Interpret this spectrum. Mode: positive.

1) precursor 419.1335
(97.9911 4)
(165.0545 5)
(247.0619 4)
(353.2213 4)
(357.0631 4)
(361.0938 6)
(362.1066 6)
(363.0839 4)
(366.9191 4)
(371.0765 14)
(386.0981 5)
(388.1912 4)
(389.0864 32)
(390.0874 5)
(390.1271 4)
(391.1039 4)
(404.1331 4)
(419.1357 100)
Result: C21H23O9+; most likely C21H22O9 as [M+H]+. No structure assigned. Class: Flavonoids. Observed at 6.3 min.
Chance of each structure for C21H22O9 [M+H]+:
  Natsudaidain, COc1ccc(-c2oc3c(OC)c(OC)c(OC)c(OC)c3c(=O)c2O)cc1OC 0.25
  Gardenin A, COc1cc(-c2cc(=O)c3c(O)c(OC)c(OC)c(OC)c3o2)cc(OC)c1OC 0.08
  COc1ccc(-c2oc3c(OC)c(OC)c(OC)c(O)c3c(=O)c2OC)cc1OC 0.07
  none of these 0.60

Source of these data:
Organism listed for the study: Citrus sinensis
MS platform: maXis 4G
Sample metadata: material: leaf; extract: ethanol
Study: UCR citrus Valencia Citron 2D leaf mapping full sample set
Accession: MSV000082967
